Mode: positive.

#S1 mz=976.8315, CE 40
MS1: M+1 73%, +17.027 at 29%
strong (>30%): 69.071 [C5H9+] 79.055 [C6H7+] 81.070 [C6H9+] 88.113 91.055 [C7H7+] 93.070 [C7H9+] 95.086 [C7H11+] 105.070 [C8H9+] 109.101 [C8H13+] 131.085 [C10H11+] 629.549 [C41H73O4+] 649.518 [C43H69O4+] 677.549 [C45H73O4+] 679.565 [C45H75O4+]
medium (5-30%): 107.086 [C8H11+] 117.070 [C9H9+] 119.086 [C9H11+] 121.101 [C9H13+]
Result: The ion is C63H110NO6+. Likely class: Glycerolipids. Observed at 16.1 min.

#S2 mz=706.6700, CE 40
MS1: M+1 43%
strong (>30%): 81.070 [C6H9+] 88.112 102.092 123.116 [C9H15+] 283.261 311.294 [C20H39O2+] 340.321 [C21H42NO2+] 368.352 [C23H46NO2+] 706.672 [C45H88NO4+ precursor]
medium (5-30%): 57.071 [C4H9+] 67.055 [C5H7+] 79.054 [C6H7+] 84.081 85.114 85.119 102.128 184.073
Result: Formula only (level 4): ion C45H88NO4+; adduct uncertain. Observed at 15.9 min.

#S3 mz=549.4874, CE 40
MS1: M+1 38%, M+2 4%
strong (>30%): 95.086 [C7H11+] 549.486 [C35H65O4+ precursor]
medium (5-30%): 55.055 [C4H7+] 57.071 [C4H9+] 59.061 67.055 [C5H7+] 69.071 [C5H9+] 71.086 [C5H11+] 79.055 [C6H7+] 81.070 [C6H9+] 83.086 [C6H11+] 85.102 [C6H13+] 93.070 [C7H9+] 97.102 [C7H13+] 109.101 [C8H13+] 121.101 [C9H13+] 123.117 [C9H15+] 135.116 [C10H15+]
Result: The ion is C35H65O4+. Likely class: Glycerolipids. Observed at 16.1 min.

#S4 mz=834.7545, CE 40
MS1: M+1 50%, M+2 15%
strong (>30%): 67.055 [C5H7+] 69.071 [C5H9+] 81.070 [C6H9+] 83.086 [C6H11+] 95.086 [C7H11+] 109.101 [C8H13+] 184.073 535.471 [C34H63O4+] 537.486 549.486 561.487 [C36H65O4+] 563.502 [C36H67O4+] 575.502 [C37H67O4+]
medium (5-30%): 71.086 [C5H11+] 79.055 [C6H7+] 93.070 [C7H9+] 97.102 [C7H13+] 589.518 [C38H69O4+]
Result: Level 4: C52H100NO6+. Observed at 15.9 min.

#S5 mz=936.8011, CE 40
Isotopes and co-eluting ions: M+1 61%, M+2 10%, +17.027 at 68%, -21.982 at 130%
strong (>30%): 67.055 [C5H7+] 69.071 [C5H9+] 79.055 [C6H7+] 81.070 [C6H9+] 83.086 [C6H11+] 91.055 [C7H7+] 93.070 [C7H9+] 95.086 [C7H11+] 105.070 [C8H9+] 109.101 [C8H13+] 131.085 [C10H11+] 589.517 591.533 637.519 [C42H69O4+]
medium (5-30%): 121.101 [C9H13+] 615.532 617.547 649.521 [C43H69O4+]
Result: Likely formula C60H102O6 ([M+NH4]+, ion C60H106NO6+). Likely class: Glycerolipids. Observed at 16.0 min.

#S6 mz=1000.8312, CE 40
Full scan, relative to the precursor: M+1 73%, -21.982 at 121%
strong (>30%): 79.055 [C6H7+] 81.070 [C6H9+] 91.055 [C7H7+] 93.070 [C7H9+] 95.086 [C7H11+] 105.070 [C8H9+] 107.086 [C8H11+] 119.086 [C9H11+] 121.101 [C9H13+] 131.085 [C10H11+] 575.502 [C37H67O4+] 653.550 [C43H73O4+] 655.565 [C43H75O4+]
medium (5-30%): 83.086 [C6H11+] 109.101 [C8H13+] 117.070 [C9H9+] 133.101 [C10H13+] 145.101 [C11H13+]
Result: Ion formula probably C65H110NO6+. Observed at 16.0 min.

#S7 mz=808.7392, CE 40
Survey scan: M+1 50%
strong (>30%): 57.071 [C4H9+] 67.055 [C5H7+] 69.071 [C5H9+] 71.086 [C5H11+] 81.070 [C6H9+] 95.086 [C7H11+] 184.073 509.455 523.469 535.471 [C34H63O4+] 537.486 [C34H65O4+] 549.486 [C35H65O4+] 563.501
medium (5-30%): 79.055 [C6H7+] 83.086 [C6H11+] 85.102 [C6H13+] 97.102 [C7H13+] 109.101 [C8H13+]
Result: Level 3: TG 47:1 | C50H94O6 | [M+NH4]+. Observed at 15.9 min.

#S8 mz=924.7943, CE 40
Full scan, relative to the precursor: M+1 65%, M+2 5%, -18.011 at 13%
strong (>30%): 67.055 [C5H7+] 79.055 [C6H7+] 81.070 [C6H9+] 91.055 [C7H7+] 95.086 [C7H11+] 105.070 [C8H9+] 603.534 [C39H71O4+]
medium (5-30%): 69.071 [C5H9+] 93.070 [C7H9+] 109.101 [C8H13+] 117.070 [C9H9+] 119.086 [C9H11+] 131.086 [C10H11+] 133.101 [C10H13+] 203.179 [C15H23+] 287.236 [C20H31O+] 623.503 [C41H67O4+] 627.534 [C41H71O4+]
Result: Ion formula probably C59H106NO6+. Observed at 16.1 min.

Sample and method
Sample origin: Mus musculus
MS platform: Thermo Q Exactive Plus Orbitrap
Treatment: transverse aortic constriction
Material: heart
Method: positive ion mode, reversed phase C18
Time: 2 weeks post-surgery
Genotype: Fgf21 floxed control (wild type)
Sample metadata: sample source: Heart
Study: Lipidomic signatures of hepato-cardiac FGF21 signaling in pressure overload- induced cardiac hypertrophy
